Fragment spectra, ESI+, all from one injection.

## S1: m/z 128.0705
[128.0694,100] [C6H10NO2+ (precursor)] [86.0603,49] [C4H8NO+ (C2H2O lost)] [110.0245,10] [96.0649,9] [118.9563,8] [114.9722,6] [84.0439,4] [C4H6NO+ (C2H4O lost)] [86.9643,4] [82.0345,4] [111.0281,4]
What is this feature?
Ion C6H10NO2+, likely [M+H]+ of C6H9NO2; structure open. RT = 0.7 min.
Chance of each structure for C6H9NO2 [M+H]+: 0.12 N-(2-oxocyclobutyl)acetamide, CC(=O)NC1CCC1=O | 0.88 other

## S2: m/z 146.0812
[128.0704,100] [C6H10NO2+ (H2O lost)] [146.0804,63] [C6H12NO3+ (precursor)] [86.0596,43] [C4H8NO+ (C2H4O2 lost)] [90.0549,39] [C3H8NO2+ (C3H4O lost)] [129.0802,3]
Identity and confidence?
Tentative composition C6H12NO3+. RT = 0.7 min

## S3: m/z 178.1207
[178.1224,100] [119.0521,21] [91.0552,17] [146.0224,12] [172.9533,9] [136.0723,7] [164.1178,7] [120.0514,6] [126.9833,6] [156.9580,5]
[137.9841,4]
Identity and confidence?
Unassigned. RT = 1.8 min

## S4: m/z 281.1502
[136.0759,100] [C8H10NO+] [281.1484,36] [C14H21N2O4+ (precursor)] [137.0784,9] [161.1005,8] [251.0997,7] [133.0866,7] [166.9752,7] [237.0141,7] [95.0486,7] [C6H7O+] [190.0533,7]
[175.0826,6] [151.1211,6] [279.0868,6] [119.0513,6]
Which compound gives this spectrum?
Ion C14H21N2O4+, likely [M+H]+ of C14H20N2O4; structure open. RT = 2.0 min

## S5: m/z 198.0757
[198.0758,100] [C9H12NO4+ (precursor)] [155.0701,90] [C8H11O3+ (HNCO lost)] [140.0475,33] [123.0441,10] [C7H7O2+ (C2H5NO2 lost)] [141.0493,7] [95.0511,6] [156.0725,5] [165.0336,4] [83.0861,4] [C6H11+] [174.0332,3]
[153.0991,3] [158.9607,3] [179.1122,3] [174.9391,3]
What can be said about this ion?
Composition C9H12NO4+; not identified further. Class: Benzene and substituted derivatives. RT = 2.2 min

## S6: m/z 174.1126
[174.1128,100] [C8H16NO3+ (precursor)] [90.0545,94] [C3H8NO2+ (C5H8O lost)] [156.1023,84] [C8H14NO2+ (H2O lost)] [85.0644,43] [C5H9O+ (C3H7NO2 lost)] [114.0898,16] [157.0138,10] [129.0229,7] [156.9746,6] [97.0604,6] [145.0907,5]
Identity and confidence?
Ion C8H16NO3+, likely [M+H]+ of C8H15NO3; structure open. RT = 2.3 min

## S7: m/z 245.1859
[86.0965,100] [C5H12N+] [245.1867,49] [C12H25N2O3+ (precursor)] [178.0759,11] [132.0929,8] [192.1389,8] [C12H18NO+ (2 H2O + NH3 lost)] [100.0228,7] [216.0880,7] [132.1141,7] [172.1031,7] [152.1158,6]
[215.0847,6] [199.1793,5] [C11H23N2O+ (CH2O2 lost)] [214.1374,5] [147.0392,5]
Best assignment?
Ion C12H25N2O3+, likely [M+H]+ of C12H24N2O3; structure open. Class: Carboxylic acids and derivatives. RT = 2.5 min.
Chance of each structure for C12H24N2O3 [M+H]+: 0.15 Leucylleucine, CC(C)CC(N)C(=O)NC(CC(C)C)C(=O)O | 0.09 H-Leu-Ile-OH, CCC(C)C(NC(=O)C(N)CC(C)C)C(=O)O | 0.04 H-Ile-Leu-OH, CCC(C)C(N)C(=O)NC(CC(C)C)C(=O)O | 0.04 Isoleucylisoleucine, CCC(C)C(N)C(=O)NC(C(=O)O)C(C)CC | 0.68 other

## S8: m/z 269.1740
[269.1738,100] [C15H25O4+ (precursor)] [251.1630,19] [C15H23O3+ (H2O lost)] [233.1532,19] [C15H21O2+ (2 H2O lost)] [179.1055,13] [C11H15O2+ (C4H10O2 lost)] [133.1014,9] [215.1453,9] [151.1121,9] [C10H15O+] [193.1226,8] [C12H17O2+ (C3H8O2 lost)] [109.1003,6] [C8H13+] [163.1102,6]
[81.0701,5] [C6H9+] [252.1678,5] [173.1344,5] [191.1429,5] [C13H19O+ (C2H6O3 lost)]
Identity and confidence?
Ion C15H25O4+, likely [M+H]+ of C15H24O4; structure open. RT = 2.7 min.
Chance of each structure for C15H24O4 [M+H]+: 0.10 Deoxydihydro-artemisinin, CC1CCC2C(C)C(O)OC3OC4(C)CCC1C32O4 | 0.03 CC1CCC2C(C)COC3OC4(C)CCC1C32OO4 | 0.87 other

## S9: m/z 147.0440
[147.0439,100] [C9H7O2+ (precursor)] [119.0484,44] [C8H7O+ (CO lost)] [105.0488,11] [119.0687,5] [128.8580,3]
What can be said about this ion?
Composition C9H7O2+; not identified further. RT = 2.9 min

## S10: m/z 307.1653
[164.0710,100] [C9H10NO2+] [138.0918,38] [C8H12NO+] [182.0798,30] [C9H12NO3+] [307.1657,24] [C16H23N2O4+ (precursor)] [136.0759,18] [C8H10NO+] [152.0729,15] [289.1582,15] [233.0705,8] [305.1593,7] [126.0913,7] [C7H12NO+]
[177.1120,6] [271.1445,6] [C16H19N2O2+ (2 H2O lost)] [271.0584,6] [181.0306,5]
Identity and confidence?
Composition C16H23N2O4+; not identified further. RT = 3.1 min

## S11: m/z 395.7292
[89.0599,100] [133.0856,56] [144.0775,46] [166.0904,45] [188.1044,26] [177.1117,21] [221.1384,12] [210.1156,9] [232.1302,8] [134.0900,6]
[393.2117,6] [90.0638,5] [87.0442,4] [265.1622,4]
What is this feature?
Unassigned. RT = 3.4 min

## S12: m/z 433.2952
[397.2731,100] [C26H37O3+ (2 H2O lost)] [415.2846,50] [C26H39O4+ (H2O lost)] [207.1136,42] [379.2647,42] [C26H35O2+ (3 H2O lost)] [416.2861,27] [229.1543,26] [271.1687,20] [C18H23O2+] [398.2749,16] [433.2929,15] [C26H41O5+ (precursor)] [183.1163,12] [C14H15+]
[179.1141,10] [361.2513,10] [C26H33O+ (H8O4 lost)] [173.0947,10] [C12H13O+] [380.2785,10]
What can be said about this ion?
Composition C26H41O5+; not identified further. RT = 4.2 min

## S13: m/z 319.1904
[165.0912,100] [C10H13O2+] [301.1810,58] [C19H25O3+ (H2O lost)] [203.1079,33] [319.1902,31] [C19H27O4+ (precursor)] [166.0956,23] [191.1061,21] [C12H15O2+] [177.0924,16] [189.0901,15] [C12H13O2+] [273.1849,13] [C18H25O2+ (CH2O2 lost)] [176.0839,12] [C11H12O2+•]
[125.0943,10] [283.1674,10] [C19H23O2+ (2 H2O lost)] [240.1525,9] [302.1822,8]
What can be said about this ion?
Composition C19H27O4+; not identified further. RT = 4.8 min

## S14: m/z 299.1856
[121.1012,100] [C9H13+] [161.1327,77] [C12H17+] [179.1461,30] [122.1051,28] [165.0899,25] [C10H13O2+] [123.0799,21] [C8H11O+] [79.0534,20] [C6H7+] [93.0695,20] [C7H9+] [119.0865,18] [279.2319,16]
[133.0938,15] [183.0993,15] [283.1732,14] [197.1372,13]
What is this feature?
Composition C16H27O5+; not identified further. RT = 4.8 min.
Chance of each structure for C16H26O5 [M+H]+: 0.15 COC1OC(OC(C)=O)C23OCCC2C(C)CCC3C1C | 0.85 other

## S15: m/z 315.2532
[279.2319,100] [C18H31O2+ (2 H2O lost)] [280.2342,52] [81.0698,39] [C6H9+] [91.0546,22] [C7H7+] [147.1182,21] [313.1840,16] [113.0949,14] [C7H13O+] [297.2417,14] [C18H33O3+ (H2O lost)] [159.0090,13] [261.2220,13] [C18H29O+ (3 H2O lost)]
[99.0810,12] [C6H11O+] [109.0990,12] [114.0985,11] [151.1485,11] [C11H19+]
What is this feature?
Composition C18H35O4+; not identified further. RT = 5.3 min

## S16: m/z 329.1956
[149.1320,100] [C11H17+] [107.0861,21] [C8H11+] [93.0708,11] [150.1355,9] [121.1015,9] [C9H13+] [79.0548,5] [C6H7+] [167.1416,4] [C11H19O+] [81.0695,4] [269.1764,3] [209.1499,2]
[83.0853,2]
Best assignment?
Ion C17H29O6+, likely [M+H]+ of C17H28O6; structure open. Class: Carboxylic acids and derivatives. RT = 5.3 min

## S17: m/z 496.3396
[184.0729,100] [C5H15NO4P+] [496.3404,41] [C24H51NO7P+ (precursor)] [199.1679,9] [C12H23O2+] [313.2720,7] [C19H37O3+] [185.0745,7] [327.2912,6] [124.9986,6] [C2H6O4P+] [86.0986,6] [481.3424,5] [494.3328,5]
[240.2461,4] [317.2127,4] [239.1648,4] [151.0755,4]
Best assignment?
Composition C24H51NO7P+; not identified further. RT = 5.8 min

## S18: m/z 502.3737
[485.3459,100] [C27H49O7+ (NH3 lost)] [502.3756,45] [C27H52NO7+ (precursor)] [359.2041,29] [C18H31O7+] [121.0643,22] [C8H9O+] [133.0866,21] [486.3554,19] [177.1115,10] [89.0588,9] [247.2047,9] [C17H27O+] [499.3337,8]
[292.2373,7] [165.0878,7] [291.2344,7] [209.1162,6] [C12H17O3+]
What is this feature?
Tentative composition C27H52NO7+. RT = 6.5 min

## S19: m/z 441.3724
[441.3723,100] [C30H49O2+ (precursor)] [423.3622,71] [C30H47O+ (H2O lost)] [203.1800,47] [C15H23+] [161.1317,35] [C12H17+] [215.1787,29] [C16H23+] [163.1473,28] [C12H19+] [424.3636,26] [247.2050,26] [C17H27O+] [207.1761,23] [95.0857,23] [C7H11+]
[233.1890,22] [C16H25O+] [149.1331,22] [C11H17+] [217.1966,21] [221.1920,20]
What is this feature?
Composition C30H49O2+; not identified further. Class: Prenol lipids. RT = 6.7 min

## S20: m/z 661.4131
[661.4144,100] [C32H62NaO12+ (precursor)] [603.4062,6] [255.2327,3] [C16H31O2+] [604.4127,2] [451.2191,1] [C20H35O11+] [658.4568,1] [89.0597,1] [C4H9O2+] [658.4337,1] [658.4910,1] [134.0872,1]
[201.1662,1] [605.3619,1] [407.1878,1] [256.2335,1]
What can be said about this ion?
Ion C32H62NaO12+, likely [M+Na]+ of C32H62O12; structure open. Class: Carboxylic acids and derivatives. RT = 6.9 min.
Chance of each structure for C32H62O12 [M+Na]+: 0.23 CCCCCCCCCCCCCC(=O)OCCOCCOCCOCCOCCOCCOCCOCCOCC(=O)O (in silico) | 0.77 other

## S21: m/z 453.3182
[453.3193,100] [C24H46NaO6+ (precursor)] [311.2930,13] [C20H39O2+] [98.9843,11] [300.2272,9] [171.1431,7] [227.1990,5] [C14H27O2+] [448.1531,5] [396.2439,5] [427.2931,5] [337.3504,5]
[85.0304,4] [340.1872,4]
Which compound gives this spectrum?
Composition C24H46NaO6+; not identified further. Another ion of the same compound would help confirm this. RT = 8.1 min

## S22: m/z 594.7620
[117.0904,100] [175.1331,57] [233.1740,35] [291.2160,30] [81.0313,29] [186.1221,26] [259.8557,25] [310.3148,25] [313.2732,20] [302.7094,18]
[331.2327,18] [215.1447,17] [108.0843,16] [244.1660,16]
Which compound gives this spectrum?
No confident match or formula. RT = 9.1 min

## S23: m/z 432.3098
[414.2993,100] [C26H40NO3+ (H2O lost)] [98.9841,74] [415.3082,25] [C26H41NO3+•] [149.1322,12] [C11H17+] [415.2629,11] [161.1319,11] [C12H17+] [430.3725,10] [432.3082,9] [C26H42NO4+ (precursor)] [147.1185,9] [201.1645,9] [C15H21+]
[429.3738,8] [339.2757,8] [215.1790,7] [C16H23+] [177.1258,7]
What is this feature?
Composition C26H42NO4+; not identified further. RT = 9.5 min

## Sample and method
Source: Homo sapiens
Instrument: maXis
Study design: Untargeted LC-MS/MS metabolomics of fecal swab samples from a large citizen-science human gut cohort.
Clinical group: unhealthy (not otherwise specified)
Material: feces
Extract: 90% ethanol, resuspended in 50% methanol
Title: AmericanGut3K dataset
Accession: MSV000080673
